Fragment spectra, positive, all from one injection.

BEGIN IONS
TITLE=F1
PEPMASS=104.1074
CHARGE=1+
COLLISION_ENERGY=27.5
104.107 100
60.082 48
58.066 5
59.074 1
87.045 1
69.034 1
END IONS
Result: Best structure, with high confidence: Choline, C[N+](C)(C)CCO (C5H14NO, [M]+). Estimated probability 0.93.
Fragment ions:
- 58.066 C3H8N+ dimethyliminium
- 60.082 C3H10N+ protonated trimethylamine
- 104.107 C5H14NO+ precursor
Chance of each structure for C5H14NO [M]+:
- Choline, C[N+](C)(C)CCO, p=93%
- not listed, p=7%

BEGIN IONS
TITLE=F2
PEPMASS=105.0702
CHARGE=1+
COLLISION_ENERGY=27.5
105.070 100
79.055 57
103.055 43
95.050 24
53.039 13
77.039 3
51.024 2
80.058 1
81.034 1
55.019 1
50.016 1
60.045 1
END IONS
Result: Ion formula C8H9+; adduct and structure open. Estimated probability 1.00.
Fragment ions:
- 53.039 C4H5+ (loss of C4H4)
- 77.039 C6H5+ (loss of C2H4)
- 79.055 C6H7+ (loss of C2H2)
- 105.070 C8H9+ precursor

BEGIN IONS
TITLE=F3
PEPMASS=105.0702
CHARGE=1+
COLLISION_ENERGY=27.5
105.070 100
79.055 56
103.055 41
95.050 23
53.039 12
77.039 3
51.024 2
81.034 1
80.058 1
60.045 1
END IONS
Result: Ion formula C8H9+; adduct and structure open. Estimated probability 1.00.
Fragment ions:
- 53.039 C4H5+ (loss of C4H4)
- 77.039 C6H5+ (loss of C2H4)
- 79.055 C6H7+ (loss of C2H2)
- 105.070 C8H9+ precursor

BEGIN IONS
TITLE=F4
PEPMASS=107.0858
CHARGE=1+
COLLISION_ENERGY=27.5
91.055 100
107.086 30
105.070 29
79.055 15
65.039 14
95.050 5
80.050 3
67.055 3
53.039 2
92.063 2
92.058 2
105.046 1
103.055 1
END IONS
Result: Ion formula C8H11+; adduct and structure open. Estimated probability 1.00.
Fragment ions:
- 65.039 C5H5+ (loss of C3H6)
- 79.055 C6H7+ (loss of C2H4)
- 91.055 C7H7+ (loss of CH4)
- 107.086 C8H11+ precursor
Chance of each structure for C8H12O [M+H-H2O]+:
- 2,5-dimethylcyclohexa-2,4-dien-1-ol, CC1=CC=C(C)C(O)C1, p=7%
- 1,5-dimethylcyclohexa-2,4-dien-1-ol, CC1=CC=CC(C)(O)C1, p=6%
- 1,4-dimethylcyclohexa-2,4-dien-1-ol, CC1=CCC(C)(O)C=C1, p=5%
- not listed, p=82%

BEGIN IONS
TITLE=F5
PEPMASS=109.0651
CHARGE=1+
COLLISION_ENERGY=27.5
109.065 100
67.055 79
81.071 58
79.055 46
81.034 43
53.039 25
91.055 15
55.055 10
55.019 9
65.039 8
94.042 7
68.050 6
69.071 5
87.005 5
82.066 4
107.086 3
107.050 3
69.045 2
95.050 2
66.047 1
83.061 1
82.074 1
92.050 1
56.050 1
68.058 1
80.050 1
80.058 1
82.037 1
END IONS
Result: Likely formula C7H8O ([M+H]+, ion C7H9O+). Estimated probability 0.97.
Fragment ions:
- 53.039 C4H5+ (loss of C3H4O)
- 55.019 C3H3O+ (loss of C4H6)
- 55.055 C4H7+ (loss of C3H2O)
- 65.039 C5H5+ (loss of C2H4O)
- 67.055 C5H7+ (loss of C2H2O)
- 79.055 C6H7+ (loss of CH2O)
- 81.034 C5H5O+ (loss of C2H4)
- 81.071 C6H9+ (loss of CO)
- 91.055 C7H7+ (loss of H2O)
- 109.065 C7H9O+ precursor

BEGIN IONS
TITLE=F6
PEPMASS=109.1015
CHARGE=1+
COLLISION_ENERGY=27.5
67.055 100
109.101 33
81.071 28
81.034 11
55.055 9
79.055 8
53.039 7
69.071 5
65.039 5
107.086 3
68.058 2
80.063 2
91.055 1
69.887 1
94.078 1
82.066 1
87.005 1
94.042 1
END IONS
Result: Ion formula C8H13+; adduct and structure open. Estimated probability 1.00.
Fragment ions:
- 53.039 C4H5+ (loss of C4H8)
- 55.055 C4H7+ (loss of C4H6)
- 65.039 C5H5+ (loss of C3H8)
- 67.055 C5H7+ (loss of C3H6)
- 69.071 C5H9+ (loss of C3H4)
- 79.055 C6H7+ (loss of C2H6)
- 81.071 C6H9+ (loss of C2H4)
- 109.101 C8H13+ precursor

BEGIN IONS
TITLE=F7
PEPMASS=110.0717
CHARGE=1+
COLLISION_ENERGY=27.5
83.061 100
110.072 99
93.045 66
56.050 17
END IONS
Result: Likely formula C5H7N3 ([M+H]+, ion C5H8N3+). Estimated probability 0.91.
Fragment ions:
- 56.050 C3H6N+ (loss of C2H2N2)
- 83.061 C4H7N2+ (loss of HCN)
- 93.045 C5H5N2+ (loss of NH3)
- 110.072 C5H8N3+ precursor
Chance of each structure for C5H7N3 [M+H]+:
- 2-(1H-imidazol-5-yl)ethenamine, NC=Cc1cnc[nH]1, p=7%
- 3,4-diaminopyridine, N=c1cc[nH]cc1N, p=4%
- not listed, p=89%

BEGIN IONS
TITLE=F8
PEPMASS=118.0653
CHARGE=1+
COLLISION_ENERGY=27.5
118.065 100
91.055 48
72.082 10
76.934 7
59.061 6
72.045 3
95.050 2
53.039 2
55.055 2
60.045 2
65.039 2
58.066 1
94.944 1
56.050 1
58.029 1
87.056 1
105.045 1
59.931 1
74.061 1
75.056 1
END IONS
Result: Ion formula C8H8N+; adduct and structure open. Estimated probability 1.00.
Fragment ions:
- 53.039 C4H5+ (loss of C4H3N)
- 91.055 C7H7+ (loss of HCN)
- 118.065 C8H8N+ precursor

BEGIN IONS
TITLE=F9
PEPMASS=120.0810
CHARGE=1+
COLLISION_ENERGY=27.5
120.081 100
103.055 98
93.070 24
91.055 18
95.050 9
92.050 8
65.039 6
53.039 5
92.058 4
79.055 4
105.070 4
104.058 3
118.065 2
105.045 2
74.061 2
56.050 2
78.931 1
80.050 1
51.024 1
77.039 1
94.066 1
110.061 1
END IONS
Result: Phenylethanolamine, C8H11NO, [M+H-H2O]+, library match (level 2). SMILES NCC(O)c1ccccc1.
Fragment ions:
- 53.039 C4H5+ (loss of C4H5N)
- 79.055 C6H7+ (loss of C2H3N)
- 91.055 C7H7+ benzyl/tropylium
- 93.070 C7H9+ (loss of HCN)
- 103.055 C8H7+ (loss of NH3)
- 120.081 C8H10N+ precursor

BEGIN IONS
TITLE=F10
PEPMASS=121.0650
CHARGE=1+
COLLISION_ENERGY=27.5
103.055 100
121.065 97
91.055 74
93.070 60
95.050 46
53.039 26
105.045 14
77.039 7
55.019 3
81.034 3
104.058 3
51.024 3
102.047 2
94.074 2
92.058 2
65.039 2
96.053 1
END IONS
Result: Ion formula C8H9O+; adduct and structure open. Estimated probability 1.00.
Fragment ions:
- 53.039 C4H5+ (loss of C4H4O)
- 77.039 C6H5+ (loss of C2H4O)
- 91.055 C7H7+ (loss of CH2O)
- 93.070 C7H9+ (loss of CO)
- 95.050 C6H7O+ (loss of C2H2)
- 103.055 C8H7+ (loss of H2O)
- 121.065 C8H9O+ precursor

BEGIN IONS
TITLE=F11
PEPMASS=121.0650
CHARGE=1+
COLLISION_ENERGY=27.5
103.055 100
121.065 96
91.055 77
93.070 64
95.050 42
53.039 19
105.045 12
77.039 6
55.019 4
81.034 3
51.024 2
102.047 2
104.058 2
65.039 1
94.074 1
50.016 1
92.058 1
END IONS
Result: Ion formula C8H9O+; adduct and structure open. Estimated probability 1.00.
Fragment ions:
- 53.039 C4H5+ (loss of C4H4O)
- 77.039 C6H5+ (loss of C2H4O)
- 91.055 C7H7+ (loss of CH2O)
- 93.070 C7H9+ (loss of CO)
- 95.050 C6H7O+ (loss of C2H2)
- 103.055 C8H7+ (loss of H2O)
- 121.065 C8H9O+ precursor

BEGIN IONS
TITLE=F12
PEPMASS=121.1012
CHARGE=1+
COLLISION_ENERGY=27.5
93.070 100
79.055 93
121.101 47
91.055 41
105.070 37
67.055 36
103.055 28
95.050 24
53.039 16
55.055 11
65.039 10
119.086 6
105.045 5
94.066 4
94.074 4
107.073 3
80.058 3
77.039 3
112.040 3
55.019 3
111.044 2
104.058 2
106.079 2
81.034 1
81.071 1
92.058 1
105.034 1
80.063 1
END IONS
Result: Ion formula C9H13+; adduct and structure open. Estimated probability 0.96.
Fragment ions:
- 53.039 C4H5+ (loss of C5H8)
- 55.055 C4H7+ (loss of C5H6)
- 65.039 C5H5+ (loss of C4H8)
- 67.055 C5H7+ (loss of C4H6)
- 79.055 C6H7+ (loss of C3H6)
- 91.055 C7H7+ (loss of C2H6)
- 93.070 C7H9+ (loss of C2H4)
- 105.070 C8H9+ (loss of CH4)
- 121.101 C9H13+ precursor

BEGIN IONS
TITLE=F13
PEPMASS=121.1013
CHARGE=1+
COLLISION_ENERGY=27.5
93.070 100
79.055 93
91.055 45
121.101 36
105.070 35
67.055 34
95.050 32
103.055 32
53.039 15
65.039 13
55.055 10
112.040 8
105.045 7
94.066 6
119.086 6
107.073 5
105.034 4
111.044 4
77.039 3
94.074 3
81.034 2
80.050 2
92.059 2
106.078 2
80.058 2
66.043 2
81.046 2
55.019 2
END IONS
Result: Ion formula C9H13+; adduct and structure open. Estimated probability 0.96.
Fragment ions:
- 53.039 C4H5+ (loss of C5H8)
- 55.055 C4H7+ (loss of C5H6)
- 65.039 C5H5+ (loss of C4H8)
- 67.055 C5H7+ (loss of C4H6)
- 79.055 C6H7+ (loss of C3H6)
- 91.055 C7H7+ (loss of C2H6)
- 93.070 C7H9+ (loss of C2H4)
- 105.070 C8H9+ (loss of CH4)
- 121.101 C9H13+ precursor

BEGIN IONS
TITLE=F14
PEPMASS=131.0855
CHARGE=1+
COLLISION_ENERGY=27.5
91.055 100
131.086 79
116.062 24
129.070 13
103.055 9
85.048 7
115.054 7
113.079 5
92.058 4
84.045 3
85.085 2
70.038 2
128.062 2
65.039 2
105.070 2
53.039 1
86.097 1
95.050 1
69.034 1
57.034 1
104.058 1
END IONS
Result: Ion formula C10H11+; adduct and structure open. Estimated probability 1.00.
Fragment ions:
- 91.055 C7H7+ (loss of C3H4)
- 103.055 C8H7+ (loss of C2H4)
- 115.054 C9H7+ (loss of CH4)
- 116.062 C9H8+•
- 131.086 C10H11+ precursor

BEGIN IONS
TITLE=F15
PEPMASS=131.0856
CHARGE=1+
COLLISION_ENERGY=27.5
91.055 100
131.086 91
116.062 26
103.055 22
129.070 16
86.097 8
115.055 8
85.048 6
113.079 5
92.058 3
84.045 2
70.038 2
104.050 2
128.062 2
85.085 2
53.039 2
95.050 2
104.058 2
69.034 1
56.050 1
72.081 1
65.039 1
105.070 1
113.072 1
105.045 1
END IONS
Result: Ion formula C10H11+; adduct and structure open. Likely class: Benzene and substituted derivatives. Estimated probability 1.00.
Fragment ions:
- 91.055 C7H7+ (loss of C3H4)
- 103.055 C8H7+ (loss of C2H4)
- 115.055 C9H7+ (loss of CH4)
- 116.062 C9H8+•
- 131.086 C10H11+ precursor

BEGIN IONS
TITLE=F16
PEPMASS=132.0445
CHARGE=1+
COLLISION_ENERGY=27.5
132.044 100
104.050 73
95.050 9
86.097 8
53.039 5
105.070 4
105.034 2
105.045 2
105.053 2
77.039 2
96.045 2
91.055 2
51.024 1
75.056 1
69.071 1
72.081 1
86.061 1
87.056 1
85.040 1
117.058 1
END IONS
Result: Ion formula C8H6NO+; adduct and structure open. Estimated probability 1.00.
Fragment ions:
- 104.050 C7H6N+ (loss of CO)
- 132.044 C8H6NO+ precursor

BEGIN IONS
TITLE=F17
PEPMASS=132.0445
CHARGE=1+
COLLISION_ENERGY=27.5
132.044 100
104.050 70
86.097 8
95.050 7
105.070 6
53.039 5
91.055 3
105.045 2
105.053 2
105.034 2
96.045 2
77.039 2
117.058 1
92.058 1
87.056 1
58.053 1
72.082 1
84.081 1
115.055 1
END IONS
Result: Ion formula C8H6NO+; adduct and structure open. Estimated probability 1.00.
Fragment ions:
- 104.050 C7H6N+ (loss of CO)
- 132.044 C8H6NO+ precursor

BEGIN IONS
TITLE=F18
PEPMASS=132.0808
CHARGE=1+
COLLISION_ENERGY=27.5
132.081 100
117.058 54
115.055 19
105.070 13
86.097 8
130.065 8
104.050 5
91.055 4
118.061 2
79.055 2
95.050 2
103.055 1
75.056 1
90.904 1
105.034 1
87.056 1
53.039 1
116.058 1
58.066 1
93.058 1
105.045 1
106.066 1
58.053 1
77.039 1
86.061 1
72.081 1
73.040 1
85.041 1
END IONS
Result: Ion formula C9H10N+; adduct and structure open. Estimated probability 1.00.
Fragment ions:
- 91.055 C7H7+ (loss of C2H3N)
- 104.050 C7H6N+ (loss of C2H4)
- 105.070 C8H9+ (loss of HCN)
- 115.055 C9H7+ (loss of NH3)
- 117.058 C8H7N+•
- 132.081 C9H10N+ precursor

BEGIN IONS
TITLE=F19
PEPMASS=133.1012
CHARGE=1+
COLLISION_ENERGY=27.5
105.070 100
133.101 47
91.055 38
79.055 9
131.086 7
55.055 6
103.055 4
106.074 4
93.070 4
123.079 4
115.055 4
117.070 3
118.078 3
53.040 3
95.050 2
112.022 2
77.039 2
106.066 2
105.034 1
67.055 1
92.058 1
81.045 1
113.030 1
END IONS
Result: Ion formula C10H13+; adduct and structure open. Estimated probability 1.00.
Fragment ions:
- 55.055 C4H7+ (loss of C6H6)
- 79.055 C6H7+ (loss of C4H6)
- 91.055 C7H7+ (loss of C3H6)
- 93.070 C7H9+ (loss of C3H4)
- 103.055 C8H7+ (loss of C2H6)
- 105.070 C8H9+ (loss of C2H4)
- 133.101 C10H13+ precursor

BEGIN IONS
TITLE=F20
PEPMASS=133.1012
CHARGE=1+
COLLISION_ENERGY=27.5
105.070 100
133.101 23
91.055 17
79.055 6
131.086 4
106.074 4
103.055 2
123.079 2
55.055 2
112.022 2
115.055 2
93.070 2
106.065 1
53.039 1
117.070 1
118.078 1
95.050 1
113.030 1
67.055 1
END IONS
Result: Ion formula C10H13+; adduct and structure open. Estimated probability 1.00.
Fragment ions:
- 79.055 C6H7+ (loss of C4H6)
- 91.055 C7H7+ (loss of C3H6)
- 105.070 C8H9+ (loss of C2H4)
- 133.101 C10H13+ precursor

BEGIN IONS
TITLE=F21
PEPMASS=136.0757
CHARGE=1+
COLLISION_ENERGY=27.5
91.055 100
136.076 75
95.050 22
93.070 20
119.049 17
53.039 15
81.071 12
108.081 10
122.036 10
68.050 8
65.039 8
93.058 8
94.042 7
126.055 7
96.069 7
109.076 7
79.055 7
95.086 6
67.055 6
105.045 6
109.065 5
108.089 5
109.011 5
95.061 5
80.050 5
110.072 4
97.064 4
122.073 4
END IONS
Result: Ion formula C8H10NO+; adduct and structure open. Estimated probability 0.99.
Fragment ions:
- 53.039 C4H5+ (loss of C4H5NO)
- 65.039 C5H5+ (loss of C3H5NO)
- 67.055 C5H7+ (loss of C3H3NO)
- 68.050 C4H6N+ (loss of C4H4O)
- 79.055 C6H7+ (loss of C2H3NO)
- 80.050 C5H6N+ (loss of C3H4O)
- 81.071 C6H9+ (loss of C2HNO)
- 91.055 C7H7+ (loss of CH3NO)
- 93.070 C7H9+ (loss of HNCO)
- 95.050 C6H7O+ (loss of C2H3N)
- 108.081 C7H10N+ (loss of CO)
- 109.065 C7H9O+ (loss of HCN)
- 119.049 C8H7O+ (loss of NH3)
- 136.076 C8H10NO+ precursor

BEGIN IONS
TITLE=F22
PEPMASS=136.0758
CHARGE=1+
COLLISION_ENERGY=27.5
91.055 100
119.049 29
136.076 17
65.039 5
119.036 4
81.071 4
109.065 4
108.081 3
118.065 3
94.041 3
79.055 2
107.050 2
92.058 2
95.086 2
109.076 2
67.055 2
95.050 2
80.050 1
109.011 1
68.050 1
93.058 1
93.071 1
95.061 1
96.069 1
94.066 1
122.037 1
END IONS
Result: Ion formula C8H10NO+; adduct and structure open. Likely class: Phenols. Estimated probability 1.00.
Fragment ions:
- 65.039 C5H5+ (loss of C3H5NO)
- 91.055 C7H7+ (loss of CH3NO)
- 119.049 C8H7O+ (loss of NH3)
- 136.076 C8H10NO+ precursor

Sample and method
Source given for the study: Portulaca oleracea
Acquired on: Q Exactive
Title: Reference metabolome of Portulaca oleracea, several tissues, redundant spectra removed
